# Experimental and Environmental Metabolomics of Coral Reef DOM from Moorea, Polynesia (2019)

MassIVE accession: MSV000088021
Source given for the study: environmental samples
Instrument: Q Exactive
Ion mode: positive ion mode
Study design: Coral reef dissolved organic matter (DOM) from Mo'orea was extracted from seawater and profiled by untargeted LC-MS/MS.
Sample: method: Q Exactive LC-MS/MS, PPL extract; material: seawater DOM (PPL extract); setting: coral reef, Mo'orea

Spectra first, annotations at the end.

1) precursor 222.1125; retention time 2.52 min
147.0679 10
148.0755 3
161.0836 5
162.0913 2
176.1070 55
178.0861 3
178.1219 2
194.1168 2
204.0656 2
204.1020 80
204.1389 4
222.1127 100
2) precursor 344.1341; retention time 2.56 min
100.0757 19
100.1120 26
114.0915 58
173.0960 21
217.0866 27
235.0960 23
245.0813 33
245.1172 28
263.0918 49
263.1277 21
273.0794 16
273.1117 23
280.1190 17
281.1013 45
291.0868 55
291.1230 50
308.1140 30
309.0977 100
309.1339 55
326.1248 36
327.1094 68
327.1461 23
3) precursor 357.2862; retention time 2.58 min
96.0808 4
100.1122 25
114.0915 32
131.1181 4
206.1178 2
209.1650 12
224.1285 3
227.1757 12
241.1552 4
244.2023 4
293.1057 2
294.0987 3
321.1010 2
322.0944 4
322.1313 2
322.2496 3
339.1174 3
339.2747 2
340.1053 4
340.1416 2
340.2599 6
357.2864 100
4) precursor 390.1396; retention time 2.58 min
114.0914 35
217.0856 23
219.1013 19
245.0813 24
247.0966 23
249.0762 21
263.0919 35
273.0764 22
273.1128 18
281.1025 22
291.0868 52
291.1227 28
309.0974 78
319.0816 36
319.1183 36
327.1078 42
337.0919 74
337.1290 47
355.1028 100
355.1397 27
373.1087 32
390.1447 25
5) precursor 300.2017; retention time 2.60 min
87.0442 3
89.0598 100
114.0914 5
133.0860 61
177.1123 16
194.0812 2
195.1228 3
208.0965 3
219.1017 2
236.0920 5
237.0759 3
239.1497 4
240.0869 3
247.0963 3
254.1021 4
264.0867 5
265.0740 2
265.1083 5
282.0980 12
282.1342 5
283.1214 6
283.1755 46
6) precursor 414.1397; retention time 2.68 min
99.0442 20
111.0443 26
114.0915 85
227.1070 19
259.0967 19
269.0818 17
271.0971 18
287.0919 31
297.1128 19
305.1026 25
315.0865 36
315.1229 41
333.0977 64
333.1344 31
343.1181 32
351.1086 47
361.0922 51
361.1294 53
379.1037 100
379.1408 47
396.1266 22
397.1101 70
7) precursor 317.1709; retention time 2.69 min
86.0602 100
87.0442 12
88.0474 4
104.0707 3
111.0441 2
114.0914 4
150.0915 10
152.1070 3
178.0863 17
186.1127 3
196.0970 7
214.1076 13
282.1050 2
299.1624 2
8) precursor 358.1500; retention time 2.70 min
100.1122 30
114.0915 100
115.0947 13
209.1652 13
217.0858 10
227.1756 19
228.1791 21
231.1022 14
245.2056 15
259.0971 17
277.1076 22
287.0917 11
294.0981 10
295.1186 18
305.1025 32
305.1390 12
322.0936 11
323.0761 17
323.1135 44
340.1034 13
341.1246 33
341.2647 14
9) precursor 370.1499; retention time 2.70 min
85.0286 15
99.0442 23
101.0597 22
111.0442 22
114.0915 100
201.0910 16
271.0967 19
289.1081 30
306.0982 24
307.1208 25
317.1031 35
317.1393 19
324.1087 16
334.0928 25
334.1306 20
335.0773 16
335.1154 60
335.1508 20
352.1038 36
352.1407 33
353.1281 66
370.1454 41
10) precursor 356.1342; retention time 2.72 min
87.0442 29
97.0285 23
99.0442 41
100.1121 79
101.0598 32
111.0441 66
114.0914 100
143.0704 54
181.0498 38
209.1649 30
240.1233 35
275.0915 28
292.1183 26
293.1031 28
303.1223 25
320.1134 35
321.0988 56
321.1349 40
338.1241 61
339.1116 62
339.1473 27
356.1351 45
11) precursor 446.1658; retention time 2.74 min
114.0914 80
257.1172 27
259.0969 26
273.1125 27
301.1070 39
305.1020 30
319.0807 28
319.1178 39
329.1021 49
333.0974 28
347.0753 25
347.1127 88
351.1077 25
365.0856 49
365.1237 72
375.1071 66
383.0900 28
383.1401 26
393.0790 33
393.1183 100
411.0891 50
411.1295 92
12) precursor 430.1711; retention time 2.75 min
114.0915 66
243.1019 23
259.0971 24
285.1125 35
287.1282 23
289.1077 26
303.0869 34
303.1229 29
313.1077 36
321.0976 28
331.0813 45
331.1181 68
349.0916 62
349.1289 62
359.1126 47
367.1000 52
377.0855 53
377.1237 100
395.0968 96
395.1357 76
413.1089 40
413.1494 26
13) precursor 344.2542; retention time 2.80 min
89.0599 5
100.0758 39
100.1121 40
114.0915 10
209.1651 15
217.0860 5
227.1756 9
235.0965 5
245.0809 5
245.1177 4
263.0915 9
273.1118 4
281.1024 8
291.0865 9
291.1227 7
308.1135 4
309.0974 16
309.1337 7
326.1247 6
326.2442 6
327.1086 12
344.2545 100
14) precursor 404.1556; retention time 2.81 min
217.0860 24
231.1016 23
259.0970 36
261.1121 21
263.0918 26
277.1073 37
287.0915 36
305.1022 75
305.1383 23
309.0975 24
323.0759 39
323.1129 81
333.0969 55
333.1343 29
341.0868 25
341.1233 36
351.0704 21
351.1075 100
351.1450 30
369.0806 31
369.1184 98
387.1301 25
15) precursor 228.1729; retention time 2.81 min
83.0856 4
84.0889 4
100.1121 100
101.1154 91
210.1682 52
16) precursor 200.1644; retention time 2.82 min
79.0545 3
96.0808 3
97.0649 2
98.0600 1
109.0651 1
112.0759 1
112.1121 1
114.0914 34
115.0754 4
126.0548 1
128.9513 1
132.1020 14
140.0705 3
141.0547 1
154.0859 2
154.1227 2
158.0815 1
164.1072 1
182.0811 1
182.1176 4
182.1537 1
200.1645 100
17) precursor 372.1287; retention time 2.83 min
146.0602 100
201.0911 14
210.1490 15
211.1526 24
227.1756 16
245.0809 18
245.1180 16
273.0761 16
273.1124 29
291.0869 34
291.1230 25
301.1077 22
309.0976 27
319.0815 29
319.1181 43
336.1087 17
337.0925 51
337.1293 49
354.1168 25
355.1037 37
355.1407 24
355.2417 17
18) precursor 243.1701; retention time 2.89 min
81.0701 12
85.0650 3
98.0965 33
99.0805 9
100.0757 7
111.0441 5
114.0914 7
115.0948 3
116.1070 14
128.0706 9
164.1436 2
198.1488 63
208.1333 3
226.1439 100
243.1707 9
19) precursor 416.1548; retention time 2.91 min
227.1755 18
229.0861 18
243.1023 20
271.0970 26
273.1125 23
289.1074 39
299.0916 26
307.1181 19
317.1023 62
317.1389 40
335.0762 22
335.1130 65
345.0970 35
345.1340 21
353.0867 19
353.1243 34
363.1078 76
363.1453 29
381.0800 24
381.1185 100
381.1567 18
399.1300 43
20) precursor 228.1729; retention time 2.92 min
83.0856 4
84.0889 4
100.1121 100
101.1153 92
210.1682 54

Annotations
1 (222.1125): Likely formula C12H15NO3 ([M+H]+, ion C12H16NO3+).
Peaks:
- 147.0679: C9H9NO+•
- 148.0755: C9H10NO+ loss of C3H6O2
- 176.1070: C11H14NO+ loss of CH2O2
- 204.1020: C12H14NO2+ loss of H2O
- 222.1127: C12H16NO3+ (precursor)
2 (344.1341): The ion is C15H22NO8+. Confidence 1.00.
Peaks:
- 173.0960: C12H13O+ loss of C3H9NO7
- 217.0866: C13H13O3+ loss of C2H9NO5
- 235.0960: C13H15O4+ loss of C2H7NO4
- 245.0813: C14H13O4+ loss of CH9NO4
- 263.0918: C14H15O5+ loss of CH7NO3
- 280.1190: C14H18NO5+ loss of CH2O2 + H2O
- 281.1013: C14H17O6+ loss of CH5NO2
- 291.0868: C15H15O6+ loss of 2 H2O + NH3
- 308.1140: C15H18NO6+ loss of 2 H2O
- 309.0977: C15H17O7+ loss of H2O + NH3
3 (357.2862): Likely formula C18H36N4O3 ([M+H]+, ion C18H37N4O3+). Confidence 0.96.
Peaks:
- 96.0808: C6H10N+
- 100.1122: C6H14N+
- 114.0915: C6H12NO+
- 131.1181: C6H15N2O+
- 209.1650: C12H21N2O+ loss of C6H16N2O2
- 227.1757: C12H23N2O2+ loss of C6H14N2O
- 241.1552: C12H21N2O3+ loss of C6H16N2
- 244.2023: C12H26N3O2+ loss of C6H11NO
- 322.2496: C18H32N3O2+ loss of H2O + NH3
- 339.2747: C18H35N4O2+ loss of H2O
- 340.2599: C18H34N3O3+ loss of NH3
- 357.2864: C18H37N4O3+ (precursor)
4 (390.1396): The ion is C16H24NO10+. Confidence 1.00.
Peaks:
- 217.0856: C13H13O3+ loss of C3H11NO7
- 219.1013: C13H15O3+ loss of C3H9NO7
- 245.0813: C14H13O4+ loss of C2H11NO6
- 247.0966: C14H15O4+ loss of C2H9NO6
- 249.0762: C13H13O5+ loss of C3H11NO5
- 263.0919: C14H15O5+ loss of C2H9NO5
- 273.0764: C15H13O5+ loss of CH11NO5
- 281.1025: C14H17O6+ loss of C2H7NO4
- 291.0868: C15H15O6+ loss of CH9NO4
- 309.0974: C15H17O7+ loss of CH7NO3
- 319.0816: C16H15O7+ loss of H9NO3
- 327.1078: C15H19O8+ loss of CH5NO2
- 337.0919: C16H17O8+ loss of 2 H2O + NH3
- 355.1028: C16H19O9+ loss of H2O + NH3
5 (300.2017): Hexaethylene glycol, OCCOCCOCCOCCOCCOCCO; C12H26O7, [M+NH4]+. No standard was run. Likely class: Organooxygen compounds. Confidence 0.93.
Peaks:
- 89.0598: C4H9O2+ (*CCOCCO)
- 133.0860: C6H13O3+ (*CCOCCOCCO)
- 283.1755: C12H27O7+ loss of NH3
Structure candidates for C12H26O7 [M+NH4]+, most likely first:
- Hexaethylene glycol, OCCOCCOCCOCCOCCOCCO (93%)
- not listed (7%)
6 (414.1397): The ion is C18H24NO10+. Confidence 0.96.
Peaks:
- 99.0442: C5H7O2+
- 111.0443: C6H7O2+
- 227.1070: C15H15O2+ loss of C3H9NO8
- 259.0967: C15H15O4+ loss of C3H9NO6
- 269.0818: C16H13O4+ loss of C2H11NO6
- 271.0971: C16H15O4+ loss of C2H9NO6
- 287.0919: C16H15O5+ loss of C2H9NO5
- 305.1026: C16H17O6+ loss of C2H7NO4
- 315.0865: C17H15O6+ loss of CH9NO4
- 333.0977: C17H17O7+ loss of CH7NO3
- 351.1086: C17H19O8+ loss of CH5NO2
- 361.0922: C18H17O8+ loss of 2 H2O + NH3
- 379.1037: C18H19O9+ loss of H2O + NH3
7 (317.1709): Likely formula C14H24N2O6 ([M+H]+, ion C14H25N2O6+). Likely class: Carboxylic acids and derivatives.
Peaks:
- 86.0602: C4H8NO+
- 87.0442: C4H7O2+
- 150.0915: C9H12NO+ loss of C5H13NO5
- 196.0970: C10H14NO3+ loss of C4H11NO3
- 214.1076: C10H16NO4+ loss of C4H9NO2
Structure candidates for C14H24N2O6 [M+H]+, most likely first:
- 4-{5-[(3-carboxypropyl)carbamoyl]pentanamido}butanoic acid, O=C(O)CCCNC(=O)CCCCC(=O)NCCCC(=O)O (53%)
- not listed (47%)
8 (358.1500): The ion is C16H24NO8+. Confidence 0.99.
Peaks:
- 217.0858: C13H13O3+ loss of C3H11NO5
- 231.1022: C14H15O3+ loss of C2H9NO5
- 259.0971: C15H15O4+ loss of CH9NO4
- 277.1076: C15H17O5+ loss of CH7NO3
- 287.0917: C16H15O5+ loss of H9NO3
- 294.0981: C14H16NO6+ loss of C2H8O2
- 295.1186: C15H19O6+ loss of CH5NO2
- 305.1025: C16H17O6+ loss of 2 H2O + NH3
- 323.1135: C16H19O7+ loss of H2O + NH3
9 (370.1499): The ion is C17H24NO8+. Confidence 0.94.
Peaks:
- 85.0286: C4H5O2+
- 99.0442: C5H7O2+
- 101.0597: C5H9O2+
- 111.0442: C6H7O2+
- 201.0910: C13H13O2+ loss of C4H11NO6
- 271.0967: C16H15O4+ loss of CH9NO4
- 289.1081: C16H17O5+ loss of CH7NO3
- 306.0982: C15H16NO6+ loss of C2H8O2
- 317.1031: C17H17O6+ loss of 2 H2O + NH3
- 324.1087: C15H18NO7+ loss of C2H6O
10 (356.1342): Best ion formula, uncertain: C16H22NO8+. Confidence 0.80.
Peaks:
- 87.0442: C4H7O2+
- 97.0285: C5H5O2+
- 99.0442: C5H7O2+
- 100.1121: C6H14N+
- 101.0598: C5H9O2+
- 111.0441: C6H7O2+
- 114.0914: C6H12NO+
- 143.0704: C7H11O3+
- 181.0498: C9H9O4+ loss of C7H13NO4
- 240.1233: C12H18NO4+ loss of C4H4O4
- 275.0915: C15H15O5+ loss of CH7NO3
- 292.1183: C15H18NO5+ loss of CH2O2 + H2O
- 293.1031: C15H17O6+ loss of CH5NO2
- 320.1134: C16H18NO6+ loss of 2 H2O
- 338.1241: C16H20NO7+ loss of H2O
- 356.1351: C16H22NO8+ (precursor)
11 (446.1658): The ion is C19H28NO11+. Confidence 0.99.
Peaks:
- 257.1172: C16H17O3+ loss of C3H11NO8
- 273.1125: C16H17O4+ loss of C3H11NO7
- 301.1070: C17H17O5+ loss of C2H11NO6
- 305.1020: C16H17O6+ loss of C3H11NO5
- 319.0807: C16H15O7+ loss of C3H13NO4
- 319.1178: C17H19O6+ loss of C2H9NO5
- 329.1021: C18H17O6+ loss of CH11NO5
- 333.0974: C17H17O7+ loss of C2H11NO4
- 347.1127: C18H19O7+ loss of CH9NO4
- 351.1077: C17H19O8+ loss of C2H9NO3
- 365.1237: C18H21O8+ loss of CH7NO3
- 375.1071: C19H19O8+ loss of H9NO3
- 393.1183: C19H21O9+ loss of 2 H2O + NH3
- 411.1295: C19H23O10+ loss of H2O + NH3
12 (430.1711): The ion is C19H28NO10+. Confidence 1.00.
Peaks:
- 285.1125: C17H17O4+ loss of C2H11NO6
- 287.1282: C17H19O4+ loss of C2H9NO6
- 289.1077: C16H17O5+ loss of C3H11NO5
- 303.0869: C16H15O6+ loss of C3H13NO4
- 303.1229: C17H19O5+ loss of C2H9NO5
- 313.1077: C18H17O5+ loss of CH11NO5
- 321.0976: C16H17O7+ loss of C3H11NO3
- 331.0813: C17H15O7+ loss of C2H13NO3
- 331.1181: C18H19O6+ loss of CH9NO4
- 349.0916: C17H17O8+ loss of C2H11NO2
- 349.1289: C18H21O7+ loss of CH7NO3
- 359.1126: C19H19O7+ loss of H9NO3
- 377.1237: C19H21O8+ loss of 2 H2O + NH3
13 (344.2542): Likely formula C17H33N3O4 ([M+H]+, ion C17H34N3O4+). Confidence 0.97.
Peaks:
- 100.0758: C5H10NO+
- 100.1121: C6H14N+
- 114.0915: C6H12NO+
- 209.1651: C12H21N2O+ loss of C5H13NO3
- 227.1756: C12H23N2O2+ loss of C5H11NO2
- 326.2442: C17H32N3O3+ loss of H2O
- 344.2545: C17H34N3O4+ (precursor)
14 (404.1556): Likely formula C17H22O10 ([M+NH4]+, ion C17H26NO10+).
Peaks:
- 217.0860: C13H13O3+ loss of C4H13NO7
- 231.1016: C14H15O3+ loss of C3H11NO7
- 259.0970: C15H15O4+ loss of C2H11NO6
- 261.1121: C15H17O4+ loss of C2H9NO6
- 263.0918: C14H15O5+ loss of C3H11NO5
- 277.1073: C15H17O5+ loss of C2H9NO5
- 287.0915: C16H15O5+ loss of CH11NO5
- 305.1022: C16H17O6+ loss of CH9NO4
- 309.0975: C15H17O7+ loss of C2H9NO3
- 323.0759: C15H15O8+ loss of C2H11NO2
- 323.1129: C16H19O7+ loss of CH7NO3
- 333.0969: C17H17O7+ loss of H9NO3
- 341.0868: C15H17O9+ loss of C2H9NO
- 341.1233: C16H21O8+ loss of CH5NO2
- 351.1075: C17H19O8+ loss of 2 H2O + NH3
- 369.1184: C17H21O9+ loss of H2O + NH3
15 (228.1729): No annotation.
16 (200.1644): Likely formula C11H21NO2 ([M+H]+, ion C11H22NO2+). Likely class: Fatty Acyls. Confidence 0.91.
Peaks:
- 79.0545: C6H7+ loss of C5H15NO2
- 96.0808: C6H10N+ loss of C5H12O2
- 97.0649: C6H9O+ loss of C5H13NO
- 112.1121: C7H14N+ loss of C4H8O2
- 114.0914: C6H12NO+ loss of C5H10O
- 115.0754: C6H11O2+ loss of C5H11N
- 132.1020: C6H14NO2+ loss of C5H8
- 154.1227: C9H16NO+ loss of C2H6O
- 200.1645: C11H22NO2+ (precursor)
Structure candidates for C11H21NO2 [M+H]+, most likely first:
- 6-(cyclopentylamino)hexanoic acid, O=C(O)CCCCCNC1CCCC1 (14%)
- cyclopentyl 6-aminohexanoate, NCCCCCC(=O)OC1CCCC1 (3%)
- not listed (83%)
17 (372.1287): The ion is C16H22NO9+. Confidence 0.99.
Peaks:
- 201.0911: C13H13O2+ loss of C3H9NO7
- 210.1490: C12H20NO2+ loss of C4H2O7
- 245.0809: C14H13O4+ loss of C2H9NO5
- 245.1180: C15H17O3+ loss of CH5NO6
- 273.0761: C15H13O5+ loss of CH9NO4
- 291.0869: C15H15O6+ loss of CH7NO3
- 309.0976: C15H17O7+ loss of CH5NO2
- 319.0815: C16H15O7+ loss of 2 H2O + NH3
- 336.1087: C16H18NO7+ loss of 2 H2O
- 337.0925: C16H17O8+ loss of H2O + NH3
- 355.1037: C16H19O9+ loss of NH3
18 (243.1701): The ion is C12H23N2O3+. Confidence 1.00.
Peaks:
- 81.0701: C6H9+ loss of C6H14N2O3
- 98.0965: C6H12N+ loss of C6H11NO3
- 99.0805: C6H11O+ loss of C6H12N2O2
- 100.0757: C5H10NO+ loss of C7H13NO2
- 111.0441: C6H7O2+ loss of C6H16N2O
- 114.0914: C6H12NO+ loss of C6H11NO2
- 116.1070: C6H14NO+ loss of C6H9NO2
- 128.0706: C6H10NO2+ loss of C6H13NO
- 198.1488: C11H20NO2+ loss of CH3NO
- 226.1439: C12H20NO3+ loss of NH3
- 243.1707: C12H23N2O3+ (precursor)
Structure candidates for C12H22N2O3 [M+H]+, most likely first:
- NC(=O)CCCCC(=O)NCCCCCC=O (in silico) (11%)
- not listed (89%)
19 (416.1548): Likely formula C18H22O10 ([M+NH4]+, ion C18H26NO10+).
Peaks:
- 243.1023: C15H15O3+ loss of C3H11NO7
- 271.0970: C16H15O4+ loss of C2H11NO6
- 273.1125: C16H17O4+ loss of C2H9NO6
- 289.1074: C16H17O5+ loss of C2H9NO5
- 299.0916: C17H15O5+ loss of CH11NO5
- 307.1181: C16H19O6+ loss of C2H7NO4
- 317.1023: C17H17O6+ loss of CH9NO4
- 335.0762: C16H15O8+ loss of C2H11NO2
- 335.1130: C17H19O7+ loss of CH7NO3
- 345.0970: C18H17O7+ loss of H9NO3
- 353.0867: C16H17O9+ loss of C2H9NO
- 353.1243: C17H21O8+ loss of CH5NO2
- 363.1078: C18H19O8+ loss of 2 H2O + NH3
- 381.1185: C18H21O9+ loss of H2O + NH3
- 399.1300: C18H23O10+ loss of NH3
20 (228.1729): Unknown.
